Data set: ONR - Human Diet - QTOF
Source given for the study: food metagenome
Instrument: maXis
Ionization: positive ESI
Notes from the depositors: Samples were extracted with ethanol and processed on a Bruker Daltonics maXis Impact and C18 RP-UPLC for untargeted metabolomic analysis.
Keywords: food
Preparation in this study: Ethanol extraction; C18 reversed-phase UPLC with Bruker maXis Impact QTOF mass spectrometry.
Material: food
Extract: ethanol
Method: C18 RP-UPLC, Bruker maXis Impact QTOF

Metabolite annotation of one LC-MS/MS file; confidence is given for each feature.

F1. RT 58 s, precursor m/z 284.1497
Large, > 50 %: 105.071 [C8H9+]
Medium, 15–50 %: 134.096 [C9H12N+] / 266.138 [C14H20NO4+ (H2O lost)]
Small, ≤ 15 %: 104.061 / 129.069 / 206.119 / 248.133
Call: C14H22NO5+; most likely C14H21NO5 as [M+H]+. No structure assigned. Confidence 0.95.
Possible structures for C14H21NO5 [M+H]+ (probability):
  0.14 3,4,5,6-tetrahydroxy-2-(2-phenylethylamino)hexanal, O=CC(NCCc1ccccc1)C(O)C(O)C(O)CO
  0.05 OCC1OC(O)(CNCCc2ccccc2)C(O)C1O (in silico)
  0.05 OC1COC(O)(CNCCc2ccccc2)C(O)C1O (in silico)
  0.03 OCC1(O)OC(CNCCc2ccccc2)C(O)C1O
  0.73 not listed

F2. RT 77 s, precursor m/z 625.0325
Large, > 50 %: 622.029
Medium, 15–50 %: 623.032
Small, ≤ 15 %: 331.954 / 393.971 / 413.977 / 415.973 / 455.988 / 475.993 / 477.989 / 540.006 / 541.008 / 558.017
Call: Unknown.

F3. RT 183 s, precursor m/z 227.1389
Large, > 50 %: 137.108 [C8H13N2+ (C3H6O3 lost)]
Medium, 15–50 %: 136.100 [C8H12N2+•] / 149.108 [C9H13N2+ (C2H6O3 lost)] / 161.108 [C10H13N2+ (CH6O3 lost)] / 163.123 [C10H15N2+ (CH2O2 + H2O lost)] / 191.118 [C11H15N2O+ (2 H2O lost)] / 227.140 [C11H19N2O3+ precursor]
Small, ≤ 15 %: 107.059 / 109.075 / 122.085 [C7H10N2+•] / 124.098 / 134.083 / 135.093 / 147.091 [C9H11N2+ (C2H8O3 lost)] / 148.099 [C9H12N2+•] / 150.112 / 162.111 / 209.130
Call: C11H19N2O3+; most likely C11H18N2O3 as [M+H]+. No structure assigned. Class: Diazines. Confidence 0.99.

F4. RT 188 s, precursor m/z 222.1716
Large, > 50 %: 163.123 [C10H15N2+ (CH5N3 lost)]
Medium, 15–50 %: 121.076 [C7H9N2+]
Small, ≤ 15 %: 80.049 / 122.084 [C7H10N2+•] / 123.088 / 133.076 / 135.091 / 139.086 / 147.094 / 148.100 / 164.127 / 205.143 / 222.172 [C11H20N5+ precursor]
Call: C11H20N5+; most likely C11H19N5 as [M+H]+. No structure assigned. Confidence 0.99.

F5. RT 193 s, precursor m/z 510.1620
Large, > 50 %: 97.029 [C5H5O2+]
Medium, 15–50 %: 124.039 [C6H6NO2+] / 220.062 [C11H10NO4+] / 507.170
Small, ≤ 15 %: 98.032 / 99.031 / 106.028 [C6H4NO+] / 196.064 / 221.064 / 238.069 / 239.081 / 254.066 [C11H12NO6+] / 280.080 / 357.087 / 400.125 [C17H22NO10+] / 508.169
Call: C23H28NO12+; most likely C23H27NO12 as [M+H]+. No structure assigned. Class: Organooxygen compounds. Confidence 0.97.
Possible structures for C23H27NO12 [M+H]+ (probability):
  0.22 O=C(OCC1(O)COC(OC2C(Oc3ccc(O)cc3)OC(CO)C(O)C2O)C1O)c1cccnc1 (in silico)
  0.78 not listed

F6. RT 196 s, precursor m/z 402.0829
Large, > 50 %: 147.044 [C9H7O2+]
Medium, 15–50 %: 124.040 [C6H6NO2+] / 279.050 [C13H11O7+]
Small, ≤ 15 %: 91.054 / 106.029 [C6H4NO+] / 119.050 [C8H7O+] / 120.050 / 121.029 / 125.045 / 133.970 / 148.046 / 166.049 / 256.044 / 280.050
Call: C19H16NO9+; most likely C19H15NO9 as [M+H]+. No structure assigned. Class: Carboxylic acids and derivatives. Confidence 0.98.
Possible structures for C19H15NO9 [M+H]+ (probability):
  0.21 O=C(C=Cc1ccc(O)cc1)OC(C(=O)O)C(OC(=O)c1cccnc1)C(=O)O (in silico)
  0.79 not listed

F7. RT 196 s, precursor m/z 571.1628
Large, > 50 %: 571.163 [C23H32NaO15+ precursor]
Medium, 15–50 %: 509.163 [C22H30NaO12+ (CH2O3 lost)]
Small, ≤ 15 %: 185.042 [C6H10NaO5+] / 313.089 / 329.084 [C12H18NaO9+] / 399.125 / 427.123 [C19H23O11+] / 439.124 [C20H23O11+] / 443.115 / 461.127 [C17H26NaO13+] / 510.171 [C22H31NaO12+•] / 511.139 / 512.151
Call: C23H32NaO15+; most likely C23H32O15 as [M+Na]+. No structure assigned. Confidence 0.97.
Possible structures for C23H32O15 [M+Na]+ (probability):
  0.19 CC(O)(CC(=O)O)CC(=O)OCC1OC(Oc2ccc(O)cc2)C(OC2OCC(O)(CO)C2O)C(O)C1O (in silico)
  0.81 not listed

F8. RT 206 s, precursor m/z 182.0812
Large, > 50 %: 140.071 [C7H10NO2+ (C2H2O lost)]
Medium, 15–50 %: 94.065 [C6H8N+ (C3H4O3 lost)] / 122.060 [C7H8NO+ (C2H4O2 lost)]
Small, ≤ 15 %: 67.054 [C5H7+] / 79.054 [C6H7+] / 93.057 / 95.047 / 97.967 / 104.048 / 105.035 / 113.964 / 123.063 / 140.957 / 150.055 [C8H8NO2+ (CH4O lost)] / 158.968 / 168.065 [C8H10NO3+ (CH2 lost)] / 174.985 / 176.980
Call: C9H12NO3+; most likely C9H11NO3 as [M+H]+. No structure assigned. Class: Pyridines and derivatives. Confidence 0.96.

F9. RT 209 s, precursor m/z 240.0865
Large, > 50 %: 190.050 [C10H8NO3+ (CH6O2 lost)]
Medium, 15–50 %: 134.061 [C8H8NO+] / 152.070 [C8H10NO2+ (C3H4O3 lost)] / 180.066 [C9H10NO3+ (C2H4O2 lost)] / 194.081 [C10H12NO3+ (CH2O2 lost)]
Small, ≤ 15 %: 91.054 / 106.066 [C7H8N+] / 107.049 [C7H7O+] / 107.071 / 111.031 / 124.039 [C6H6NO2+] / 135.064 / 151.120 / 162.054 / 181.070 / 191.052 / 195.086 / 197.107 / 222.069
Call: C11H14NO5+; most likely C11H13NO5 as [M+H]+. No structure assigned. Confidence 0.98.
Possible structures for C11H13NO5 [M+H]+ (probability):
  0.29 monocillinol B, C=C1OC2C=C(C(=O)OC)CC(O)C2NC1=O
  0.71 not listed

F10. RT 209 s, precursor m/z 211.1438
Large, > 50 %: 136.099 [C8H12N2+•] / 137.108 [C8H13N2+ (C3H6O2 lost)]
Medium, 15–50 %: 122.083 [C7H10N2+•] / 135.092 [C8H11N2+ (C3H8O2 lost)] / 150.115 [C9H14N2+•] / 160.099 [C10H12N2+•] / 161.107 [C10H13N2+ (CH6O2 lost)] / 175.124 [C11H15N2+ (2 H2O lost)] / 193.133 [C11H17N2O+ (H2O lost)] / 211.144 [C11H19N2O2+ precursor]
Small, ≤ 15 %: 80.050 / 84.962 / 94.066 / 109.077 [C6H9N2+] / 118.064 / 121.076 [C7H9N2+ (C4H10O2 lost)] / 124.099 / 134.083 / 138.110 / 140.959 / 145.074 / 146.082 / 147.090 / 148.097 / 149.108 [C9H13N2+ (C2H6O2 lost)] / 159.091 / 162.108 / 163.125 / 164.094 / 165.067 / 165.102 [C9H13N2O+ (C2H6O lost)] / 165.139 [C10H17N2+ (CH2O2 lost)] / 173.111 / 178.111 / 182.106 / 194.139
Call: C11H19N2O2+; most likely C11H18N2O2 as [M+H]+. No structure assigned. Class: Diazines. Confidence 0.99.

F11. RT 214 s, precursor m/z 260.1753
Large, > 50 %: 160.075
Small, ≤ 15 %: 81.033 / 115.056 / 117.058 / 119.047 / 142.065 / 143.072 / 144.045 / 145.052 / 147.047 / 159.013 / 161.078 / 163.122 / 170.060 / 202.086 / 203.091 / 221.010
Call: Not annotated.

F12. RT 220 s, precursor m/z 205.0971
Large, > 50 %: 159.092 [C10H11N2+ (CH2O2 lost)]
Medium, 15–50 %: 187.087 [C11H11N2O+ (H2O lost)]
Small, ≤ 15 %: 91.052 / 106.064 [C7H8N+ (C4H5NO2 lost)] / 117.058 / 118.064 [C8H8N+ (C3H5NO2 lost)] / 132.080 [C9H10N+ (C2H3NO2 lost)] / 133.077 [C8H9N2+ (C3H4O2 lost)] / 143.061 [C9H7N2+ (C2H6O2 lost)] / 144.070 / 145.074 / 146.081 / 147.093 / 157.077 [C10H9N2+ (CH4O2 lost)] / 158.080 / 160.095 / 169.077 [C11H9N2+ (2 H2O lost)]
Call: C11H13N2O2+; most likely C11H12N2O2 as [M+H]+. No structure assigned. Confidence 0.92.

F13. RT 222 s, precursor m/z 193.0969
Large, > 50 %: 133.076 [C8H9N2+ (C2H4O2 lost)]
Small, ≤ 15 %: 78.033 / 96.045 / 107.049 [C7H7O+ (C3H6N2O lost)] / 118.053 / 120.081 / 132.068 / 134.080 / 135.043 [C8H7O2+ (C2H6N2 lost)] / 161.071 [C9H9N2O+ (CH4O lost)] / 193.096 [C10H13N2O2+ precursor]
Call: Formula C10H12N2O2 ([M+H]+), rings plus double bonds: 6. No structure assigned.

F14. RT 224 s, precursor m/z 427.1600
Large, > 50 %: 121.065 [C8H9O+] / 127.038 [C6H7O3+]
Medium, 15–50 %: 85.029 [C4H5O2+] / 99.045 [C5H7O2+] / 103.039 [C4H7O3+] / 109.028 [C6H5O2+]
Small, ≤ 15 %: 81.034 [C5H5O+] / 93.070 [C7H9+] / 110.031 / 122.067 / 128.041 / 135.079 / 145.048 / 163.077 / 175.076 [C11H11O2+] / 187.067 / 211.063 / 228.032 / 229.086 [C14H13O3+] / 253.070 [C12H13O6+] / 358.205
Call: Ion formula C20H27O10+; adduct and structure open. Confidence 1.00.
Possible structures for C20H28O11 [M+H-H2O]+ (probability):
  0.21 CC(O)(CC(=O)O)CC(=O)OCC1OC(Oc2ccc(CCO)cc2)C(O)C(O)C1O
  0.79 not listed

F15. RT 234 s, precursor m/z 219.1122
Large, > 50 %: 173.107 [C11H13N2+ (CH2O2 lost)] / 201.102 [C12H13N2O+ (H2O lost)]
Medium, 15–50 %: 121.076 [C7H9N2+ (C5H6O2 lost)] / 158.083 [C10H10N2+•] / 159.091 [C10H11N2+ (C2H4O2 lost)]
Small, ≤ 15 %: 80.050 [C5H6N+] / 107.061 [C6H7N2+] / 108.067 / 115.053 / 117.058 / 118.065 / 120.081 / 122.082 / 123.091 / 130.065 / 131.072 / 132.080 [C9H10N+ (C3H5NO2 lost)] / 133.075 / 145.076 [C9H9N2+ (C3H6O2 lost)] / 146.085 / 147.092 [C9H11N2+ (C3H4O2 lost)] / 157.077 [C10H9N2+ (C2H6O2 lost)] / 160.076 [C10H10NO+ (C2H5NO lost)] / 160.099 / 161.107 [C10H13N2+ (C2H2O2 lost)] / 162.079 / 169.075 / 171.092 [C11H11N2+ (CH4O2 lost)] / 172.099 / 174.112 / 183.090 / 185.072 / 186.079 / 189.103 / 202.105 / 219.112 [C12H15N2O2+ precursor]
Call: C12H15N2O2+; most likely C12H14N2O2 as [M+H]+. No structure assigned. Confidence 0.99.
Possible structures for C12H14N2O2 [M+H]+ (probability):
  0.06 [5-[(3,6-dimethylpyrazin-2-yl)methyl]furan-2-yl]methanol, Cc1cnc(C)c(Cc2ccc(CO)o2)n1
  0.05 [5-[(3,5-dimethylpyrazin-2-yl)methyl]furan-2-yl]methanol, Cc1cnc(Cc2ccc(CO)o2)c(C)n1
  0.89 not listed

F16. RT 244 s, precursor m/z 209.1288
Large, > 50 %: 163.123 [C10H15N2+ (CH2O2 lost)]
Medium, 15–50 %: 121.077 / 137.107 [C8H13N2+ (C3H4O2 lost)] / 147.092 [C9H11N2+ (C2H6O2 lost)] / 148.098 / 165.102 [C9H13N2O+ (C2H4O lost)]
Small, ≤ 15 %: 84.960 / 118.066 / 122.082 / 135.093 / 136.098 / 138.112 / 147.046 / 149.107 [C9H13N2+ (C2H4O2 lost)] / 150.114 [C9H14N2+•] / 153.103 / 164.127 / 191.116 / 209.126 [C11H17N2O2+ precursor]
Call: Ion formula C11H17N2O2+; adduct and structure open. Confidence 0.99.

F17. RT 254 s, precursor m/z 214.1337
Large, > 50 %: 197.107 [C13H13N2+ (NH3 lost)] / 214.134 [C13H16N3+ precursor]
Small, ≤ 15 %: 84.961 / 91.055 [C7H7+] / 103.054 / 115.054 / 117.070 [C9H9+ (C4H7N3 lost)] / 128.057 / 129.070 [C10H9+ (C3H7N3 lost)] / 130.066 / 131.930 / 132.079 / 141.069 / 143.073 / 144.080 / 153.069 [C12H9+ (CH7N3 lost)] / 154.076 / 155.060 / 155.084 / 156.083 / 157.088 / 158.090 / 168.080 [C12H10N+ (CH6N2 lost)] / 169.082 / 170.095 / 172.086 / 172.112 [C12H14N+ (CH2N2 lost)] / 180.081 / 181.085 / 182.085 / 184.089 / 185.107 / 186.100 / 187.125 / 196.096 / 198.112
Call: C13H16N3+; most likely C13H15N3 as [M+H]+. No structure assigned. Confidence 0.98.

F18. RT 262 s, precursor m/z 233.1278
Large, > 50 %: 215.118 [C13H15N2O+ (H2O lost)]
Medium, 15–50 %: 135.093 / 172.101 / 173.107 [C11H13N2+ (C2H4O2 lost)] / 187.124 [C12H15N2+ (CH2O2 lost)]
Small, ≤ 15 %: 91.056 / 94.065 [C6H8N+] / 117.059 / 120.069 / 121.075 / 131.072 / 132.081 / 136.092 / 137.108 / 146.089 / 157.076 [C10H9N2+ (C3H8O2 lost)] / 158.084 / 159.068 / 159.092 [C10H11N2+ (C3H6O2 lost)] / 171.093 / 174.115 / 188.126 / 200.093 / 202.110 / 203.118 / 216.120 / 233.129 [C13H17N2O2+ precursor]
Call: C13H17N2O2+; most likely C13H16N2O2 as [M+H]+. No structure assigned. Confidence 0.97.
Possible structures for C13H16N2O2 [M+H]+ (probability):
  0.12 Cc1nc(C)c(Cc2ccc(CO)o2)nc1C (in silico)
  0.04 1-(furan-2-yl)-2-(3,5,6-trimethylpyrazin-2-yl)ethanol, Cc1nc(C)c(CC(O)c2ccco2)nc1C
  0.84 not listed
